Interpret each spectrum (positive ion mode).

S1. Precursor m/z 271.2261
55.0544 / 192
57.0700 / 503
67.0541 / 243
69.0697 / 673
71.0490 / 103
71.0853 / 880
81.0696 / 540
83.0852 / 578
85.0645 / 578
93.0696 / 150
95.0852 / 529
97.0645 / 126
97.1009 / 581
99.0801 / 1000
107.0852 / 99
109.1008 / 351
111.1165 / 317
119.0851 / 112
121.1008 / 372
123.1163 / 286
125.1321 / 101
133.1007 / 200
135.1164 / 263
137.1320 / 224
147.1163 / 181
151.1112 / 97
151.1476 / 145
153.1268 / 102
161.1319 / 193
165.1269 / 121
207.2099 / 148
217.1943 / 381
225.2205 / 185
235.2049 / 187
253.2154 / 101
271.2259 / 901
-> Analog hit: FA 14:1 | [M+H]+ | delta +44.0262 | +C2H4O. That gives C16H30O3 ([M+H]+). The scaffold is a hypothesis. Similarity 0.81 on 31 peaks. tR 6.6 min.
Peak assignments: 271.2259 precursor; 253.2154 C16H29O2+ (loss of H2O); 235.2049 C16H27O+ (loss of 2 H2O); 153.1268 C10H17O+ (loss of C6H14O2); 137.1320 C10H17+ (loss of C6H14O3); 135.1164 C10H15+ (loss of C6H16O3); 123.1163 C9H15+ (loss of C7H16O3); 111.1165 C8H15+ (loss of C8H16O3); 109.1008 C8H13+ (loss of C8H18O3); 107.0852 C8H11+ (loss of C8H20O3); 99.0801 C6H11O+ (loss of C10H20O2); 97.1009 C7H13+ (loss of C9H18O3); 97.0645 C6H9O+ (loss of C10H22O2); 95.0852 C7H11+ (loss of C9H20O3); 93.0696 C7H9+ (loss of C9H22O3); 85.0645 C5H9O+ (loss of C11H22O2); 83.0852 C6H11+ (loss of C10H20O3); 81.0696 C6H9+ (loss of C10H22O3); 71.0853 C5H11+; 71.0490 C4H7O+; 69.0697 C5H9+; 67.0541 C5H7+; 57.0700 C4H9+; 55.0544 C4H7+

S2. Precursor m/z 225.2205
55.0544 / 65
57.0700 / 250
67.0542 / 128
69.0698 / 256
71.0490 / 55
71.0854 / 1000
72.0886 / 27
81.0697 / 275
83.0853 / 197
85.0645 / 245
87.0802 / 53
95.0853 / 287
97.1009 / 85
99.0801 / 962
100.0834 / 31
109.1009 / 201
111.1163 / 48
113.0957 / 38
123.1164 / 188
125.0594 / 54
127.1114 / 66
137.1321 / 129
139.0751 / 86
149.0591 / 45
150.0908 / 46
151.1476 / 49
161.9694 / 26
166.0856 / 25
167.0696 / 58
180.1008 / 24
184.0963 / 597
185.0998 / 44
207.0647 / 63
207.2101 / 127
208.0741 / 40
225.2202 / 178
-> Ion formula C15H29O+; adduct and structure open. Co-elutes with S1, which gives this ion as a fragment: possibly formed in the source. tR 6.6 min.
Peak assignments: 225.2202 precursor; 207.2101 C15H27+ (loss of H2O); 151.1476 C11H19+ (loss of C4H10O); 137.1321 C10H17+ (loss of C5H12O); 127.1114 C8H15O+ (loss of C7H14); 123.1164 C9H15+ (loss of C6H14O); 111.1163 C8H15+ (loss of C7H14O); 109.1009 C8H13+ (loss of C7H16O); 99.0801 C6H11O+ (loss of C9H18); 97.1009 C7H13+ (loss of C8H16O); 95.0853 C7H11+ (loss of C8H18O); 87.0802 C5H11O+ (loss of C10H18); 85.0645 C5H9O+ (loss of C10H20); 83.0853 C6H11+ (loss of C9H18O); 81.0697 C6H9+ (loss of C9H20O); 71.0854 C5H11+ (loss of C10H18O); 71.0490 C4H7O+ (loss of C11H22); 69.0698 C5H9+ (loss of C10H20O); 67.0542 C5H7+ (loss of C10H22O); 57.0700 C4H9+ (loss of C11H20O); 55.0544 C4H7+ (loss of C11H22O)

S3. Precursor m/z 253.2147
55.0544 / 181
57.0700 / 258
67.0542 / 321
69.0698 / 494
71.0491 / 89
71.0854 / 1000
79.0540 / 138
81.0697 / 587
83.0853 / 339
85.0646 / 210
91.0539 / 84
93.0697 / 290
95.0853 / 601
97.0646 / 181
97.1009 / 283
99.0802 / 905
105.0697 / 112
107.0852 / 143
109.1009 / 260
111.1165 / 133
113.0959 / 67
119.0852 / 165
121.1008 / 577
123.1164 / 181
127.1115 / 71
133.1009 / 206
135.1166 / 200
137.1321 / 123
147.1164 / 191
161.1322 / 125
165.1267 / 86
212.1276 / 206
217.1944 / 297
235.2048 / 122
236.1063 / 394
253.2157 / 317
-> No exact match. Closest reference: FA 18:2;O ([M+H-H2O]+ 279.2319), shifted by -26.0157 (-C2H2). That gives C16H29O2+. The scaffold is a hypothesis. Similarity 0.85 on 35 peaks. tR 6.6 min.
Peak assignments: 253.2157 precursor; 235.2048 C16H27O+ (loss of H2O); 217.1944 C16H25+ (loss of 2 H2O); 165.1267 C11H17O+ (loss of C5H12O); 137.1321 C10H17+ (loss of C6H12O2); 135.1166 C10H15+ (loss of C6H14O2); 133.1009 C10H13+ (loss of C6H16O2); 127.1115 C8H15O+ (loss of C8H14O); 123.1164 C9H15+ (loss of C7H14O2); 119.0852 C9H11+ (loss of C7H18O2); 113.0959 C7H13O+ (loss of C9H16O); 111.1165 C8H15+ (loss of C8H14O2); 109.1009 C8H13+ (loss of C8H16O2); 107.0852 C8H11+ (loss of C8H18O2); 105.0697 C8H9+ (loss of C8H20O2); 99.0802 C6H11O+ (loss of C10H18O); 97.1009 C7H13+ (loss of C9H16O2); 97.0646 C6H9O+ (loss of C10H20O); 95.0853 C7H11+ (loss of C9H18O2); 93.0697 C7H9+ (loss of C9H20O2); 91.0539 C7H7+ (loss of C9H22O2); 85.0646 C5H9O+ (loss of C11H20O); 83.0853 C6H11+ (loss of C10H18O2); 81.0697 C6H9+ (loss of C10H20O2); 79.0540 C6H7+ (loss of C10H22O2); 71.0854 C5H11+ (loss of C11H18O2); 71.0491 C4H7O+ (loss of C12H22O); 69.0698 C5H9+ (loss of C11H20O2); 67.0542 C5H7+ (loss of C11H22O2); 57.0700 C4H9+ (loss of C12H20O2); 55.0544 C4H7+ (loss of C12H22O2)

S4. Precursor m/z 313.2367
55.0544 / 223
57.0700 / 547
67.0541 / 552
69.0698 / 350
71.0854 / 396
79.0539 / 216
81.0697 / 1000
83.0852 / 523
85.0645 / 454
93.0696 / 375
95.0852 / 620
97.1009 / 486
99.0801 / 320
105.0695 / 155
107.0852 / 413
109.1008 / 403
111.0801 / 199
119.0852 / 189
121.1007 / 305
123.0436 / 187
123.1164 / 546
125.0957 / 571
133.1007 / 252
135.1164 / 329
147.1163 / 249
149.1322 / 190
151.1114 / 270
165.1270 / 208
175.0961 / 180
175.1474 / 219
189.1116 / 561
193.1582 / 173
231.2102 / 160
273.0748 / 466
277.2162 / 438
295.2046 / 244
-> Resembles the [M+H-H2O]+ spectrum of FA 18:2;O (m/z 279.2319); the precursor differs by +H2O2. Ion formula C18H33O4+. The link is tentative. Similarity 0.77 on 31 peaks. tR 6.6 min.
Peak assignments: 277.2162 C18H29O2+ (loss of 2 H2O); 165.1270 C11H17O+ (loss of C7H16O3); 149.1322 C11H17+ (loss of C7H16O4); 147.1163 C11H15+ (loss of C7H18O4); 135.1164 C10H15+ (loss of C8H18O4); 133.1007 C10H13+ (loss of C8H20O4); 123.1164 C9H15+ (loss of C9H18O4); 119.0852 C9H11+ (loss of C9H22O4); 111.0801 C7H11O+; 109.1008 C8H13+; 107.0852 C8H11+; 105.0695 C8H9+; 99.0801 C6H11O+; 97.1009 C7H13+; 95.0852 C7H11+; 93.0696 C7H9+; 83.0852 C6H11+; 81.0697 C6H9+; 79.0539 C6H7+; 71.0854 C5H11+; 69.0698 C5H9+; 67.0541 C5H7+; 57.0700 C4H9+; 55.0544 C4H7+

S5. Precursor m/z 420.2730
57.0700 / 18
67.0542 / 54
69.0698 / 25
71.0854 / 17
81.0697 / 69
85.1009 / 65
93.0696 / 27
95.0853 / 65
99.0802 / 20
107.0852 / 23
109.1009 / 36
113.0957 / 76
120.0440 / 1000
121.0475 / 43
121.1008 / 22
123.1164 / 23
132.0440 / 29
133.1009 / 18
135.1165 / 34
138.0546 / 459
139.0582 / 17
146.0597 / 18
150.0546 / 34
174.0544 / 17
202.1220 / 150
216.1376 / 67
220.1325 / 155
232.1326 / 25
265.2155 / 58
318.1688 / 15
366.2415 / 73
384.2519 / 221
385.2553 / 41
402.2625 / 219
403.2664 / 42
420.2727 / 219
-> Ion formula C24H38NO5+; adduct and structure open. tR 6.6 min.
Peak assignments: 420.2727 precursor; 402.2625 C24H36NO4+ (loss of H2O); 384.2519 C24H34NO3+ (loss of 2 H2O); 366.2415 C24H32NO2+ (loss of 3 H2O); 265.2155 C17H29O2+ (loss of C7H9NO3); 220.1325 C13H18NO2+; 216.1376 C14H18NO+; 202.1220 C13H16NO+; 138.0546 C7H8NO2+; 120.0440 C7H6NO+; 113.0957 C7H13O+; 95.0853 C7H11+; 85.1009 C6H13+; 81.0697 C6H9+; 67.0542 C5H7+

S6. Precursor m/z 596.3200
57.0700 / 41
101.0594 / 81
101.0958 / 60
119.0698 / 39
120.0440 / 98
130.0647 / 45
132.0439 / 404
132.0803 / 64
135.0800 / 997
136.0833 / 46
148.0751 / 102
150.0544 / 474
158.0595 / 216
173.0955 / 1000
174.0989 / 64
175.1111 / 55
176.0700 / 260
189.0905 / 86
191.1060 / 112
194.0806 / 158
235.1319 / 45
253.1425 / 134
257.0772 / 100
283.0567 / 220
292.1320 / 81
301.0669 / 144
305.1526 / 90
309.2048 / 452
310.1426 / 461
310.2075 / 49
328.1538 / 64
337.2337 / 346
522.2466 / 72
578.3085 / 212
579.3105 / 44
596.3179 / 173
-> Ion C34H46NO8+, likely [M+H]+ of C34H45NO8; structure open. Likely class: Benzene and substituted derivatives. tR 6.8 min.
Peak assignments: 596.3179 precursor; 578.3085 C34H44NO7+ (loss of H2O); 522.2466 C30H36NO7+ (loss of C4H10O); 328.1538 C19H22NO4+; 310.1426 C19H20NO3+; 309.2048 C18H29O4+; 305.1526 C21H21O2+; 292.1320 C19H18NO2+; 253.1425 C14H21O4+; 235.1319 C14H19O3+; 194.0806 C10H12NO3+; 191.1060 C12H15O2+; 189.0905 C12H13O2+; 176.0700 C10H10NO2+; 175.1111 C12H15O+; 173.0955 C12H13O+; 158.0595 C10H8NO+; 150.0544 C8H8NO2+; 148.0751 C9H10NO+; 135.0800 C9H11O+; 132.0803 C9H10N+; 132.0439 C8H6NO+; 130.0647 C9H8N+; 120.0440 C7H6NO+; 101.0958 C6H13O+; 101.0594 C5H9O2+; 57.0700 C4H9+

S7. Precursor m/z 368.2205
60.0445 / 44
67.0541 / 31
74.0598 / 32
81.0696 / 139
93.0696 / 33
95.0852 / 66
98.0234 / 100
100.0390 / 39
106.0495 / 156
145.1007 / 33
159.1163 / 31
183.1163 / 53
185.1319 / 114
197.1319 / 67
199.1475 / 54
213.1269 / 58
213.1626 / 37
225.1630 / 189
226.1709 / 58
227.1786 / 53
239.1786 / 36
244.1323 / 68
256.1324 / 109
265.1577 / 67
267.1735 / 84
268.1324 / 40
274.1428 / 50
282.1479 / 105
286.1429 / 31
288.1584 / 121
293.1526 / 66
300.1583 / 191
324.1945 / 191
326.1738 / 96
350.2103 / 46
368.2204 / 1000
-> Ion formula C23H30NO3+; adduct and structure open. tR 6.9 min.
Peak assignments: 368.2204 precursor; 350.2103 C23H28NO2+ (loss of H2O); 326.1738 C20H24NO3+ (loss of C3H6); 324.1945 C21H26NO2+ (loss of C2H4O); 300.1583 C18H22NO3+ (loss of C5H8); 293.1526 C20H21O2+ (loss of C3H9NO); 288.1584 C17H22NO3+ (loss of C6H8); 286.1429 C17H20NO3+ (loss of C6H10); 282.1479 C18H20NO2+ (loss of C5H10O); 274.1428 C16H20NO3+ (loss of C7H10); 268.1324 C17H18NO2+ (loss of C6H12O); 267.1735 C19H23O+ (loss of C4H7NO2); 265.1577 C19H21O+ (loss of C4H9NO2); 256.1324 C16H18NO2+ (loss of C7H12O); 244.1323 C15H18NO2+ (loss of C8H12O); 239.1786 C18H23+ (loss of C5H7NO3); 227.1786 C17H23+ (loss of C6H7NO3); 226.1709 C17H22+•; 225.1630 C17H21+ (loss of C6H9NO3); 213.1626 C16H21+ (loss of C7H9NO3); 213.1269 C15H17O+ (loss of C8H13NO2); 199.1475 C15H19+ (loss of C8H11NO3); 197.1319 C15H17+ (loss of C8H13NO3); 185.1319 C14H17+ (loss of C9H13NO3); 183.1163 C14H15+ (loss of C9H15NO3); 159.1163 C12H15+; 145.1007 C11H13+; 106.0495 C3H8NO3+; 100.0390 C4H6NO2+; 98.0234 C4H4NO2+; 95.0852 C7H11+; 93.0696 C7H9+; 81.0696 C6H9+; 74.0598 C3H8NO+; 67.0541 C5H7+; 60.0445 C2H6NO+

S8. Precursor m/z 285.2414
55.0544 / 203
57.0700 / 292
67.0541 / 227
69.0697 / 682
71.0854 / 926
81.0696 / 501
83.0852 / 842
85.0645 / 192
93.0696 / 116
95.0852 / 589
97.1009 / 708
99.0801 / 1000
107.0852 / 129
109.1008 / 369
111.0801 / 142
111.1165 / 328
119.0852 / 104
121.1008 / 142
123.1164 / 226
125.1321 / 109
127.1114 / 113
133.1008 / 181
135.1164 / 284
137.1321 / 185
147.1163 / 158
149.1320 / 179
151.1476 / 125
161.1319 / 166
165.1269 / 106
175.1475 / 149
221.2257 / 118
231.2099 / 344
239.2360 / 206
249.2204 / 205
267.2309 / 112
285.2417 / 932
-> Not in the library, but it fragments like FA 18:2;O offset by -12.0000 = -C. Formula C17H32O3, [M+H]+. Treat the relationship as a lead only. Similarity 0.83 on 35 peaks. tR 6.9 min.
Peak assignments: 285.2417 precursor; 267.2309 C17H31O2+ (loss of H2O); 249.2204 C17H29O+ (loss of 2 H2O); 231.2099 C17H27+ (loss of 3 H2O); 221.2257 C16H29+ (loss of CH2O2 + H2O); 151.1476 C11H19+ (loss of C6H14O3); 149.1320 C11H17+ (loss of C6H16O3); 147.1163 C11H15+ (loss of C6H18O3); 137.1321 C10H17+ (loss of C7H16O3); 135.1164 C10H15+ (loss of C7H18O3); 133.1008 C10H13+ (loss of C7H20O3); 127.1114 C8H15O+ (loss of C9H18O2); 125.1321 C9H17+ (loss of C8H16O3); 123.1164 C9H15+ (loss of C8H18O3); 119.0852 C9H11+ (loss of C8H22O3); 111.1165 C8H15+ (loss of C9H18O3); 111.0801 C7H11O+ (loss of C10H22O2); 109.1008 C8H13+ (loss of C9H20O3); 107.0852 C8H11+ (loss of C9H22O3); 99.0801 C6H11O+ (loss of C11H22O2); 97.1009 C7H13+ (loss of C10H20O3); 95.0852 C7H11+ (loss of C10H22O3); 93.0696 C7H9+ (loss of C10H24O3); 85.0645 C5H9O+; 83.0852 C6H11+; 81.0696 C6H9+; 71.0854 C5H11+; 69.0697 C5H9+; 67.0541 C5H7+; 57.0700 C4H9+; 55.0544 C4H7+

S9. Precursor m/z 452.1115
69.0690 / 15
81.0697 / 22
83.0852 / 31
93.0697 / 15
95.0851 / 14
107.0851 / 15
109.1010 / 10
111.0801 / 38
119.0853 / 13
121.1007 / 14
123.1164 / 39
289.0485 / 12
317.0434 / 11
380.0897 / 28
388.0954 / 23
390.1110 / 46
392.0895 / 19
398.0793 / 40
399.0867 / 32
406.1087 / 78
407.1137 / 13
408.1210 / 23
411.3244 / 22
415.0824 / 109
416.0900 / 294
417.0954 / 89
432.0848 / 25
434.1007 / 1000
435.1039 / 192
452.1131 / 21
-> Ion formula C27H18NO6+; adduct and structure open. tR 7.0 min.
Peak assignments: 452.1131 precursor; 434.1007 C27H16NO5+ (loss of H2O); 416.0900 C27H14NO4+ (loss of 2 H2O); 390.1110 C26H16NO3+ (loss of CH2O3)

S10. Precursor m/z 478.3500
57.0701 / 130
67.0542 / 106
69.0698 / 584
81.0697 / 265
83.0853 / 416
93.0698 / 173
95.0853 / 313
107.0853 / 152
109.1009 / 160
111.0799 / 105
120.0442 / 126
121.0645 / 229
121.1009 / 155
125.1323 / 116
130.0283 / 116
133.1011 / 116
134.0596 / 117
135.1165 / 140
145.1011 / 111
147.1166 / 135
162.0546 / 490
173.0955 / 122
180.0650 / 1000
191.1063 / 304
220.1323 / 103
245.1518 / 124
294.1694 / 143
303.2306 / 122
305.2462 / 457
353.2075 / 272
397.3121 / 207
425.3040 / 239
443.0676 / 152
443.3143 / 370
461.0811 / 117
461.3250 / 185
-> Ion formula C28H48NO5+; adduct and structure open. tR 7.1 min.
Peak assignments: 461.3250 C28H45O5+ (loss of NH3); 443.3143 C28H43O4+ (loss of H2O + NH3); 425.3040 C28H41O3+ (loss of 2 H2O + NH3); 305.2462 C20H33O2+ (loss of C8H15NO3); 303.2306 C20H31O2+ (loss of C8H17NO3); 294.1694 C16H24NO4+ (loss of C12H24O); 220.1323 C13H18NO2+; 191.1063 C12H15O2+; 180.0650 C9H10NO3+; 173.0955 C12H13O+; 162.0546 C9H8NO2+; 147.1166 C11H15+; 145.1011 C11H13+; 135.1165 C10H15+; 133.1011 C10H13+; 125.1323 C9H17+; 121.0645 C8H9O+; 111.0799 C7H11O+; 109.1009 C8H13+; 107.0853 C8H11+; 95.0853 C7H11+; 93.0698 C7H9+; 83.0853 C6H11+; 81.0697 C6H9+; 69.0698 C5H9+; 67.0542 C5H7+; 57.0701 C4H9+

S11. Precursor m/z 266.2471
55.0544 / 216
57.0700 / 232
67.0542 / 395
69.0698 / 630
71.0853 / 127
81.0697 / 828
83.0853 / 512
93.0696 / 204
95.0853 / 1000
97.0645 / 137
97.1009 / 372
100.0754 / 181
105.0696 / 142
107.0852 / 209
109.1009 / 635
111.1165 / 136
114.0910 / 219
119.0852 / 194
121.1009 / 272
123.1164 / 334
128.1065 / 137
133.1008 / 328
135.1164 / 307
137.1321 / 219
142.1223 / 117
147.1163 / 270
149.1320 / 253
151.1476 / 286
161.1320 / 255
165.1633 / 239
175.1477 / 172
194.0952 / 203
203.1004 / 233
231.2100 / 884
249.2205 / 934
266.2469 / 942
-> Ion formula C17H32NO+; adduct and structure open. tR 7.1 min.
Peak assignments: 266.2469 precursor; 249.2205 C17H29O+ (loss of NH3); 231.2100 C17H27+ (loss of H2O + NH3); 165.1633 C12H21+ (loss of C5H11NO); 151.1476 C11H19+ (loss of C6H13NO); 149.1320 C11H17+ (loss of C6H15NO); 142.1223 C8H16NO+ (loss of C9H16); 137.1321 C10H17+ (loss of C7H15NO); 135.1164 C10H15+ (loss of C7H17NO); 133.1008 C10H13+ (loss of C7H19NO); 128.1065 C7H14NO+ (loss of C10H18); 123.1164 C9H15+ (loss of C8H17NO); 119.0852 C9H11+ (loss of C8H21NO); 114.0910 C6H12NO+ (loss of C11H20); 111.1165 C8H15+ (loss of C9H17NO); 109.1009 C8H13+ (loss of C9H19NO); 107.0852 C8H11+ (loss of C9H21NO); 105.0696 C8H9+ (loss of C9H23NO); 100.0754 C5H10NO+ (loss of C12H22); 97.1009 C7H13+ (loss of C10H19NO); 97.0645 C6H9O+ (loss of C11H23N); 95.0853 C7H11+ (loss of C10H21NO); 93.0696 C7H9+ (loss of C10H23NO); 83.0853 C6H11+ (loss of C11H21NO); 81.0697 C6H9+ (loss of C11H23NO); 71.0853 C5H11+ (loss of C12H21NO); 69.0698 C5H9+ (loss of C12H23NO); 67.0542 C5H7+ (loss of C12H25NO); 57.0700 C4H9+; 55.0544 C4H7+

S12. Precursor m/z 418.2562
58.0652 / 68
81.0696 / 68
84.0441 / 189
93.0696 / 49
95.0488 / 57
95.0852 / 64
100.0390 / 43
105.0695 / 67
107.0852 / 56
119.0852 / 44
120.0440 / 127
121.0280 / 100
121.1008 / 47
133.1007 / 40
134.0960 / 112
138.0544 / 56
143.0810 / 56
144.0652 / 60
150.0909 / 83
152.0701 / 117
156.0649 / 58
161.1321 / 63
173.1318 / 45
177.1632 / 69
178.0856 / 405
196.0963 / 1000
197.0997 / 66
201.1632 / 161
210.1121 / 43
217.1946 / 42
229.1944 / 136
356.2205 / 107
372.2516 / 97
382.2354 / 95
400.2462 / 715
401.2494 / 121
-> Best ion formula, uncertain: C24H36NO5+. tR 7.3 min.
Peak assignments: 400.2462 C24H34NO4+ (loss of H2O); 382.2354 C24H32NO3+ (loss of 2 H2O); 372.2516 C23H34NO3+ (loss of CH2O2); 356.2205 C22H30NO3+ (loss of C2H6O2); 229.1944 C17H25+ (loss of C7H11NO5); 217.1946 C16H25+; 210.1121 C11H16NO3+; 201.1632 C15H21+; 196.0963 C10H14NO3+; 178.0856 C10H12NO2+; 177.1632 C13H21+; 173.1318 C13H17+; 161.1321 C12H17+; 156.0649 C7H10NO3+; 152.0701 C8H10NO2+; 150.0909 C9H12NO+; 144.0652 C6H10NO3+; 138.0544 C7H8NO2+; 134.0960 C9H12N+; 121.0280 C7H5O2+; 120.0440 C7H6NO+; 119.0852 C9H11+; 107.0852 C8H11+; 105.0695 C8H9+; 100.0390 C4H6NO2+; 95.0852 C7H11+; 95.0488 C6H7O+; 93.0696 C7H9+; 84.0441 C4H6NO+; 81.0696 C6H9+; 58.0652 C3H8N+

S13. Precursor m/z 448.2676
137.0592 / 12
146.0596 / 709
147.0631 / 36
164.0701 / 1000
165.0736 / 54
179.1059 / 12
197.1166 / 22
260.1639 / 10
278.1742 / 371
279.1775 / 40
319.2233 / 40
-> Not annotated. tR 7.4 min.

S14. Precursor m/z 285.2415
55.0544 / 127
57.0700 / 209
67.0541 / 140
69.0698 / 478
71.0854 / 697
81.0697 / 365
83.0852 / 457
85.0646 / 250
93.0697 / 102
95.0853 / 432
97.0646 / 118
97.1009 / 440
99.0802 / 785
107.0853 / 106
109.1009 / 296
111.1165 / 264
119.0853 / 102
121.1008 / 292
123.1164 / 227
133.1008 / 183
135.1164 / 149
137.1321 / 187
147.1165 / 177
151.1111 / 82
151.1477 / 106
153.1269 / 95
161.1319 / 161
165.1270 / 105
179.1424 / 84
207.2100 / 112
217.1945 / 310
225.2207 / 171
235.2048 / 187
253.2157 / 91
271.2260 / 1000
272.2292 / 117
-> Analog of Methyl 12-hydroxyoctadecanoate (CCCCCCC(O)CCCCCCCCCCC(=O)OC); mass difference -30.0470, -C2H6. Formula C17H32O3, [M+H]+. Treat the relationship as a lead only. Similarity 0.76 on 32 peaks. tR 7.6 min.
Peak assignments: 235.2048 C16H27O+ (loss of CH6O2); 217.1945 C16H25+ (loss of CH8O3); 153.1269 C10H17O+ (loss of C7H16O2); 151.1477 C11H19+ (loss of C6H14O3); 151.1111 C10H15O+ (loss of C7H18O2); 147.1165 C11H15+ (loss of C6H18O3); 137.1321 C10H17+ (loss of C7H16O3); 135.1164 C10H15+ (loss of C7H18O3); 133.1008 C10H13+ (loss of C7H20O3); 123.1164 C9H15+ (loss of C8H18O3); 119.0853 C9H11+ (loss of C8H22O3); 111.1165 C8H15+ (loss of C9H18O3); 109.1009 C8H13+ (loss of C9H20O3); 107.0853 C8H11+ (loss of C9H22O3); 97.1009 C7H13+ (loss of C10H20O3); 97.0646 C6H9O+ (loss of C11H24O2); 95.0853 C7H11+ (loss of C10H22O3); 93.0697 C7H9+ (loss of C10H24O3); 85.0646 C5H9O+; 83.0852 C6H11+; 81.0697 C6H9+; 71.0854 C5H11+; 69.0698 C5H9+; 67.0541 C5H7+; 57.0700 C4H9+; 55.0544 C4H7+

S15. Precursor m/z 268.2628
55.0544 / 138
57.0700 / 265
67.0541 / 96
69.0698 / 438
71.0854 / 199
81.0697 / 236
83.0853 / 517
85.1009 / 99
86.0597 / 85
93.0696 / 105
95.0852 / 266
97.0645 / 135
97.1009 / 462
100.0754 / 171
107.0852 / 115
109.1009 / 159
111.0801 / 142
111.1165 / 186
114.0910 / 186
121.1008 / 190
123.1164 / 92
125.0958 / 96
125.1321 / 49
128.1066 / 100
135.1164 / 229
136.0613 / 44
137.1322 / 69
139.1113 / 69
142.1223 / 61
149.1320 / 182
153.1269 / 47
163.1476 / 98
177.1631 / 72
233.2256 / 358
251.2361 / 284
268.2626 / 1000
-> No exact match. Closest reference: FA 18:1 amide ([M+H]+ 282.2791), shifted by -14.0157 (-CH2). Likely C17H33NO, observed as [M+H]+. Suggests one CH2 fewer (demethylated form or lower homolog). tR 7.6 min.
Peak assignments: 268.2626 precursor; 251.2361 C17H31O+ (loss of NH3); 233.2256 C17H29+ (loss of H2O + NH3); 153.1269 C10H17O+ (loss of C7H17N); 142.1223 C8H16NO+ (loss of C9H18); 139.1113 C9H15O+ (loss of C8H19N); 137.1322 C10H17+ (loss of C7H17NO); 135.1164 C10H15+ (loss of C7H19NO); 128.1066 C7H14NO+ (loss of C10H20); 125.1321 C9H17+ (loss of C8H17NO); 125.0958 C8H13O+ (loss of C9H21N); 123.1164 C9H15+ (loss of C8H19NO); 114.0910 C6H12NO+ (loss of C11H22); 111.1165 C8H15+ (loss of C9H19NO); 111.0801 C7H11O+ (loss of C10H23N); 109.1009 C8H13+ (loss of C9H21NO); 107.0852 C8H11+ (loss of C9H23NO); 100.0754 C5H10NO+ (loss of C12H24); 97.1009 C7H13+ (loss of C10H21NO); 97.0645 C6H9O+ (loss of C11H25N); 95.0852 C7H11+ (loss of C10H23NO); 93.0696 C7H9+ (loss of C10H25NO); 86.0597 C4H8NO+ (loss of C13H26); 85.1009 C6H13+ (loss of C11H21NO); 83.0853 C6H11+ (loss of C11H23NO); 81.0697 C6H9+ (loss of C11H25NO); 71.0854 C5H11+ (loss of C12H23NO); 69.0698 C5H9+ (loss of C12H25NO); 67.0541 C5H7+; 57.0700 C4H9+; 55.0544 C4H7+

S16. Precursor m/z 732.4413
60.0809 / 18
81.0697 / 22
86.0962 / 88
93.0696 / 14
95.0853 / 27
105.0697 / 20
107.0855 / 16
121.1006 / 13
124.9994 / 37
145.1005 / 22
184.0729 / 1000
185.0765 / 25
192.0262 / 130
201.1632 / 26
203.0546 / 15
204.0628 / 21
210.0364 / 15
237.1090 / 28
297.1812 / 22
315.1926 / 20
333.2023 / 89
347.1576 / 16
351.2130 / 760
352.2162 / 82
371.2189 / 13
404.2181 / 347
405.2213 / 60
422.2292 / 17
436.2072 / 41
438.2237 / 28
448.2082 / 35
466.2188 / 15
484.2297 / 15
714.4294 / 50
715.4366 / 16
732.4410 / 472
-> Not annotated. tR 7.7 min.

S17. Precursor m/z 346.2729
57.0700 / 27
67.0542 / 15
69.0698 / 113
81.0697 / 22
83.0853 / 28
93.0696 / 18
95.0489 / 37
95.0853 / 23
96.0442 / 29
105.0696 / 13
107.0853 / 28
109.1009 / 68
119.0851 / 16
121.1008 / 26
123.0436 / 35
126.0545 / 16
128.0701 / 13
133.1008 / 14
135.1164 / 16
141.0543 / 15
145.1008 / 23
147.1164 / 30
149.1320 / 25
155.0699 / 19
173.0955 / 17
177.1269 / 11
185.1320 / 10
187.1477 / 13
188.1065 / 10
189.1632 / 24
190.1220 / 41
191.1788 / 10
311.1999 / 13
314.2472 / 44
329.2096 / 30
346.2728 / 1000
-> Ion C22H36NO2+, likely [M+H]+ of C22H35NO2; structure open. tR 7.8 min.
Peak assignments: 346.2728 precursor; 314.2472 C21H32NO+ (loss of CH4O); 191.1788 C14H23+ (loss of C8H13NO2); 190.1220 C12H16NO+ (loss of C10H20O); 189.1632 C14H21+ (loss of C8H15NO2); 188.1065 C12H14NO+ (loss of C10H22O); 187.1477 C14H19+ (loss of C8H17NO2); 185.1320 C14H17+ (loss of C8H19NO2); 177.1269 C12H17O+ (loss of C10H19NO); 173.0955 C12H13O+ (loss of C10H23NO); 149.1320 C11H17+ (loss of C11H19NO2); 147.1164 C11H15+ (loss of C11H21NO2); 145.1008 C11H13+; 135.1164 C10H15+; 133.1008 C10H13+; 128.0701 C6H10NO2+; 126.0545 C6H8NO2+; 123.0436 C7H7O2+; 119.0851 C9H11+; 109.1009 C8H13+; 107.0853 C8H11+; 105.0696 C8H9+; 96.0442 C5H6NO+; 95.0853 C7H11+; 95.0489 C6H7O+; 93.0696 C7H9+; 83.0853 C6H11+; 81.0697 C6H9+; 69.0698 C5H9+; 67.0542 C5H7+; 57.0700 C4H9+

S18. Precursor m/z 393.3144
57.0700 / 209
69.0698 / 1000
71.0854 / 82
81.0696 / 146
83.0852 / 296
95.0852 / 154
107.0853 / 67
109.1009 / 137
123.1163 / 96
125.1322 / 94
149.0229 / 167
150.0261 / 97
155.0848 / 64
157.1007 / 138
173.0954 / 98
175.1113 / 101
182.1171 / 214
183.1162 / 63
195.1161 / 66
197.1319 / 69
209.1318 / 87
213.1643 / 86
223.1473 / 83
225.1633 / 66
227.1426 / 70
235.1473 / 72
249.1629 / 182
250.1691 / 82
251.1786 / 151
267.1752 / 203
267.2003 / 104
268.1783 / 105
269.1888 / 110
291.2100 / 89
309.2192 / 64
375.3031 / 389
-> Unassigned. tR 8.0 min.

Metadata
Source: Alternaria
Instrument: Q Exactive
Material: fungal culture extract
Method: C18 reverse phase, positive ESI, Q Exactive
Time: 3 weeks
Extract: ethyl acetate
Dataset: Chemical and Genetic Fungal Diversity
